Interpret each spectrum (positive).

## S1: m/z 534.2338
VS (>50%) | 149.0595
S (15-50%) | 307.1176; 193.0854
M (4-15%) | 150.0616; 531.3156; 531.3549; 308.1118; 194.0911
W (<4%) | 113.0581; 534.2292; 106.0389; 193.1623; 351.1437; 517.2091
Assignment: Likely formula C27H32O10 ([M+NH4]+, ion C27H36NO10+). Likely class: Benzene and substituted derivatives. It comes off at 5.7 min.
Peak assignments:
- 149.0595 C9H9O2+
- 193.0854 C11H13O3+
- 307.1176 C16H19O6+
- 308.1118 C15H18NO6+
- 534.2292 C27H36NO10+ precursor
Chance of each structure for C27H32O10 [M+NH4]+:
- O=C(CCCC(=O)OCCOCCOC(=O)c1ccccc1)OCCOCCOC(=O)c1ccccc1 (in silico) 0.20
- none of these 0.80

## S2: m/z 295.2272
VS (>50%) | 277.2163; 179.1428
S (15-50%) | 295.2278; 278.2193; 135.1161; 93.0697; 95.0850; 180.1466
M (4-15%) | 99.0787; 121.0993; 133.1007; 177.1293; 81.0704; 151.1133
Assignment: Likely formula C18H30O3 ([M+H]+, ion C18H31O3+). It comes off at 5.9 min.
Peak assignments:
- 81.0704 C6H9+
- 93.0697 C7H9+
- 95.0850 C7H11+
- 133.1007 C10H13+
- 135.1161 C10H15+
- 179.1428 C12H19O+
- 277.2163 C18H29O2+ loss of H2O
- 295.2278 C18H31O3+ precursor

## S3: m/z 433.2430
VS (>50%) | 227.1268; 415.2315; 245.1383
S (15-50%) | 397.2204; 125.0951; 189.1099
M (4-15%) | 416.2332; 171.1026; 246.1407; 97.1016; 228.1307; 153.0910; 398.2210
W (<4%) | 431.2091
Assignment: Ion formula probably C21H37O9+. It comes off at 4.2 min.
Peak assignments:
- 97.1016 C7H13+
- 125.0951 C8H13O+
- 153.0910 C9H13O2+
- 227.1268 C12H19O4+
- 245.1383 C12H21O5+
- 397.2204 C21H33O7+ loss of 2 H2O
- 415.2315 C21H35O8+ loss of H2O

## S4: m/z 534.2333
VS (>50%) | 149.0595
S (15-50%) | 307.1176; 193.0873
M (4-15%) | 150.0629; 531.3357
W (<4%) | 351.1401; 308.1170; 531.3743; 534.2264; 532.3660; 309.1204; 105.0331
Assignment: Likely formula C27H32O10 ([M+NH4]+, ion C27H36NO10+). Likely class: Benzene and substituted derivatives. It comes off at 5.7 min.
Peak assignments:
- 149.0595 C9H9O2+
- 193.0873 C14H11N+•
- 307.1176 C16H19O6+
- 534.2264 C27H36NO10+ precursor
Chance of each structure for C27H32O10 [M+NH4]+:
- O=C(CCCC(=O)OCCOCCOC(=O)c1ccccc1)OCCOCCOC(=O)c1ccccc1 (in silico) 0.20
- none of these 0.80

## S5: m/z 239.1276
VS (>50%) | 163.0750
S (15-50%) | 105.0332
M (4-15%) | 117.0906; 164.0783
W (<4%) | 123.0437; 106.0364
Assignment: Likely formula C13H18O4 ([M+H]+, ion C13H19O4+). It comes off at 4.0 min.
Peak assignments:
- 105.0332 C7H5O+
- 117.0906 C6H13O2+
- 163.0750 C10H11O2+ loss of C3H8O2
Chance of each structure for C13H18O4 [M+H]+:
- 1-(2-hydroxypropoxy)propan-2-yl benzoate, CC(O)COCC(C)OC(=O)c1ccccc1 0.30
- 3-(3-hydroxypropoxy)propyl benzoate, O=C(OCCCOCCCO)c1ccccc1 0.12
- 2-(2-hydroxypropoxy)propyl benzoate, CC(O)COC(C)COC(=O)c1ccccc1 0.06
- 1-(1-hydroxypropan-2-yloxy)propan-2-yl benzoate, CC(CO)OCC(C)OC(=O)c1ccccc1 0.06
- 2-(1-hydroxypropan-2-yloxy)propyl benzoate, CC(CO)OC(C)COC(=O)c1ccccc1 0.03
- none of these 0.43

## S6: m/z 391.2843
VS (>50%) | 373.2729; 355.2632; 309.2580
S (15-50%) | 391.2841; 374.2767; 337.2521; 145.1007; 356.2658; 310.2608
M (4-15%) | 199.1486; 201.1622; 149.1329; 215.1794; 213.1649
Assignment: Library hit: 12-Ketolithocholic acid; C24H38O4; [M+H]+; CC(CCC(=O)O)C1CCC2C3CCC4CC(O)CCC4(C)C3CC(=O)C12C. Belongs to Lipids and lipid-like molecules > Steroids and steroid derivatives. It comes off at 4.9 min.
Peak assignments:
- 145.1007 C11H13+
- 149.1329 C11H17+
- 199.1486 C15H19+
- 215.1794 C16H23+
- 309.2580 C23H33+ loss of CH6O4
- 337.2521 C24H33O+ loss of 3 H2O
- 355.2632 C24H35O2+ loss of 2 H2O
- 373.2729 C24H37O3+ loss of H2O
- 391.2841 C24H39O4+ precursor

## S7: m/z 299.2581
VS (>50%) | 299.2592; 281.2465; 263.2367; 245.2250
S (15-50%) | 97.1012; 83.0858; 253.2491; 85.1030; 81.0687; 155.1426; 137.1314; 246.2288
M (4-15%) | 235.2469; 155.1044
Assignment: Composition C18H35O3+; not identified further. It comes off at 5.3 min.
Peak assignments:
- 81.0687 C6H9+
- 83.0858 C6H11+
- 97.1012 C7H13+
- 137.1314 C10H17+
- 155.1426 C10H19O+
- 245.2250 C18H29+ loss of 3 H2O
- 263.2367 C18H31O+ loss of 2 H2O
- 281.2465 C18H33O2+ loss of H2O
- 299.2592 C18H35O3+ precursor

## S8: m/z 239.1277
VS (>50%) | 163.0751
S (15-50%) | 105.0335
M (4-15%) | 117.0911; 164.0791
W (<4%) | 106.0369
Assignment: Likely formula C13H18O4 ([M+H]+, ion C13H19O4+). It comes off at 4.0 min.
Peak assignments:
- 105.0335 C7H5O+
- 117.0911 C6H13O2+
- 163.0751 C10H11O2+ loss of C3H8O2
Chance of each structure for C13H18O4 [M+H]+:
- 1-(2-hydroxypropoxy)propan-2-yl benzoate, CC(O)COCC(C)OC(=O)c1ccccc1 0.30
- 3-(3-hydroxypropoxy)propyl benzoate, O=C(OCCCOCCCO)c1ccccc1 0.12
- 2-(2-hydroxypropoxy)propyl benzoate, CC(O)COC(C)COC(=O)c1ccccc1 0.06
- 1-(1-hydroxypropan-2-yloxy)propan-2-yl benzoate, CC(CO)OCC(C)OC(=O)c1ccccc1 0.06
- 2-(1-hydroxypropan-2-yloxy)propyl benzoate, CC(CO)OC(C)COC(=O)c1ccccc1 0.03
- none of these 0.43

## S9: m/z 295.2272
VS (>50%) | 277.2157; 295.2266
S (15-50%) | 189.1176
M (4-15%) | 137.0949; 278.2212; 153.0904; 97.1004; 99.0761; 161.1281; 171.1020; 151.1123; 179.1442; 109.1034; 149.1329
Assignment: Composition C18H31O3+; not identified further. It comes off at 4.0 min.
Peak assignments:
- 97.1004 C7H13+
- 137.0949 C9H13O+
- 149.1329 C11H17+
- 151.1123 C10H15O+
- 153.0904 C9H13O2+
- 171.1020 C9H15O3+
- 277.2157 C18H29O2+ loss of H2O
- 295.2266 C18H31O3+ precursor

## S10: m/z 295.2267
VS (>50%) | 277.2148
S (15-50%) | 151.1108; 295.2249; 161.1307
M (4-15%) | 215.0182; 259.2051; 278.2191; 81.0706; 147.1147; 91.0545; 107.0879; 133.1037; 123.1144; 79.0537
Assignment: Composition C18H31O3+; not identified further. It comes off at 6.0 min.
Peak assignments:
- 79.0537 C6H7+
- 81.0706 C6H9+
- 91.0545 C7H7+
- 151.1108 C10H15O+
- 259.2051 C18H27O+ loss of 2 H2O
- 277.2148 C18H29O2+ loss of H2O
- 295.2249 C18H31O3+ precursor

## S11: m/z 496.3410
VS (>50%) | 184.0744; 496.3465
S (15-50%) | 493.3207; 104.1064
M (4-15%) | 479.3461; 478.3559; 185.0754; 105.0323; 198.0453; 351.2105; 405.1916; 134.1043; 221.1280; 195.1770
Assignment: lysophosphatidylcholine; LPC 16:0; C24H50NO7P; [M+H]+. It comes off at 5.8 min.
Peak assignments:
- 104.1064 C5H14NO+
- 105.0323 C7H5O+
- 184.0744 C12H10NO+

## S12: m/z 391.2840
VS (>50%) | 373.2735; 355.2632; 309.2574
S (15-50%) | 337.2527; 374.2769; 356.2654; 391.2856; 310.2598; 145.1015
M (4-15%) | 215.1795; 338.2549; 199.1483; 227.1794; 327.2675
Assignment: [M+H]+ of 12-Ketolithocholic acid (C24H38O4); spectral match. CC(CCC(=O)O)C1CCC2C3CCC4CC(O)CCC4(C)C3CC(=O)C12C. It comes off at 5.0 min.
Peak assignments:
- 145.1015 C11H13+
- 199.1483 C15H19+
- 215.1795 C16H23+
- 227.1794 C17H23+
- 309.2574 C23H33+ loss of CH6O4
- 327.2675 C23H35O+ loss of CH2O2 + H2O
- 337.2527 C24H33O+ loss of 3 H2O
- 355.2632 C24H35O2+ loss of 2 H2O
- 373.2735 C24H37O3+ loss of H2O
- 391.2856 C24H39O4+ precursor

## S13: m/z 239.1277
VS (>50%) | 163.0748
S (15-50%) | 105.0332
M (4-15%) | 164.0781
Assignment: Likely formula C13H18O4 ([M+H]+, ion C13H19O4+). Likely class: Benzene and substituted derivatives. It comes off at 3.9 min.
Peak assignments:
- 105.0332 C7H5O+
- 163.0748 C10H11O2+ loss of C3H8O2
Chance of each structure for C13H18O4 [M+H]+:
- 1-(2-hydroxypropoxy)propan-2-yl benzoate, CC(O)COCC(C)OC(=O)c1ccccc1 0.19
- 1-(1-hydroxypropan-2-yloxy)propan-2-yl benzoate, CC(CO)OCC(C)OC(=O)c1ccccc1 0.09
- 2-(2-hydroxypropoxy)propyl benzoate, CC(O)COC(C)COC(=O)c1ccccc1 0.08
- 3-(3-hydroxypropoxy)propyl benzoate, O=C(OCCCOCCCO)c1ccccc1 0.06
- 2-(1-hydroxypropan-2-yloxy)propyl benzoate, CC(CO)OC(C)COC(=O)c1ccccc1 0.04
- none of these 0.54

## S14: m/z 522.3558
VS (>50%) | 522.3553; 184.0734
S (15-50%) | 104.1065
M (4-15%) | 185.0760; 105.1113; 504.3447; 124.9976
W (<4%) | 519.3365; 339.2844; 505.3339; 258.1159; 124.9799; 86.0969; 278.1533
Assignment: LPC 18:1, C26H52NO7P, [M+H]+; lysophosphatidylcholine by its class-specific fragments. It comes off at 5.9 min.
Peak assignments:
- 104.1065 C5H14NO+
- 184.0734 C5H15NO4P+
- 504.3447 C26H51NO6P+ loss of H2O
- 522.3553 C26H53NO7P+ precursor

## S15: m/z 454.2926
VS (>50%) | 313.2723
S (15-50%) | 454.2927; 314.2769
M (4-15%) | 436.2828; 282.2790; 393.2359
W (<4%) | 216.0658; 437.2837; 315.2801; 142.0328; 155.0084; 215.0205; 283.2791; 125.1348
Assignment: Lipid: LPE 16:0 (C21H44NO7P, [M+H]+). It comes off at 5.7 min.
Peak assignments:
- 282.2790 C18H36NO+
- 313.2723 C19H37O3+
- 436.2828 C21H43NO6P+ loss of H2O
- 454.2927 C21H45NO7P+ precursor

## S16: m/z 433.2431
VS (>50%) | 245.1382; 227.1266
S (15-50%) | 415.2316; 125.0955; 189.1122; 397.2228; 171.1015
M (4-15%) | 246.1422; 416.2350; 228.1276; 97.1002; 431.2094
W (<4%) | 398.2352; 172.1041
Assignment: Ion formula probably C21H37O9+. It comes off at 4.1 min.
Peak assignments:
- 97.1002 C7H13+
- 125.0955 C8H13O+
- 171.1015 C9H15O3+
- 189.1122 C9H17O4+
- 227.1266 C12H19O4+
- 245.1382 C12H21O5+
- 397.2228 C21H33O7+ loss of 2 H2O
- 415.2316 C21H35O8+ loss of H2O

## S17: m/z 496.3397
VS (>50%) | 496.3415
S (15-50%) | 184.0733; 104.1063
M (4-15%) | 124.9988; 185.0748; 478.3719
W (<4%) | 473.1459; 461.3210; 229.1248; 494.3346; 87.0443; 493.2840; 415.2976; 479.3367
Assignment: Lipid: LPC 16:0 (C24H50NO7P, [M+H]+). It comes off at 5.8 min.
Peak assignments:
- 87.0443 C4H7O2+
- 104.1063 C5H14NO+
- 124.9988 C2H6O4P+
- 184.0733 C5H15NO4P+
- 415.2976 C23H44O4P+ loss of CH7NO3
- 496.3415 C24H51NO7P+ precursor

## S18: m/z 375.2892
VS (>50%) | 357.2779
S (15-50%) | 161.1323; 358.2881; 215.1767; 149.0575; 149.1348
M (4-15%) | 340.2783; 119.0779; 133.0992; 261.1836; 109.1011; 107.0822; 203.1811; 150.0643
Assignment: Composition C24H39O3+; not identified further. It comes off at 4.9 min.
Peak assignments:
- 109.1011 C8H13+
- 161.1323 C12H17+
- 261.1836 C17H25O2+
- 357.2779 C24H37O2+ loss of H2O

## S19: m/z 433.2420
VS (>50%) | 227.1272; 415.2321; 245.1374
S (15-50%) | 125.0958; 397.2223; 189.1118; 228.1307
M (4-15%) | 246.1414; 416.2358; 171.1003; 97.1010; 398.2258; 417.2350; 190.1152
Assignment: Ion formula probably C21H37O9+. It comes off at 4.2 min.
Peak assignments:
- 97.1010 C7H13+
- 125.0958 C8H13O+
- 171.1003 C9H15O3+
- 189.1118 C9H17O4+
- 227.1272 C12H19O4+
- 245.1374 C12H21O5+
- 397.2223 C21H33O7+ loss of 2 H2O
- 415.2321 C21H35O8+ loss of H2O

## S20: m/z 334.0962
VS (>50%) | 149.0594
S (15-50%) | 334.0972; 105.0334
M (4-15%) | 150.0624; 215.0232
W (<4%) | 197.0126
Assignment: Precursor ion composition C14H16N5O3S+; no structure assigned. It comes off at 5.3 min.
Peak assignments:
- 105.0334 C7H5O+
- 149.0594 C9H9O2+
- 215.0232 C6H7N4O3S+
- 334.0972 C14H16N5O3S+ precursor

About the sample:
Source: Homo sapiens
Mass spectrometer: maXis
Material: feces
Title: Danone fermentation study
Tags: fecal, fermentation, fermented foods
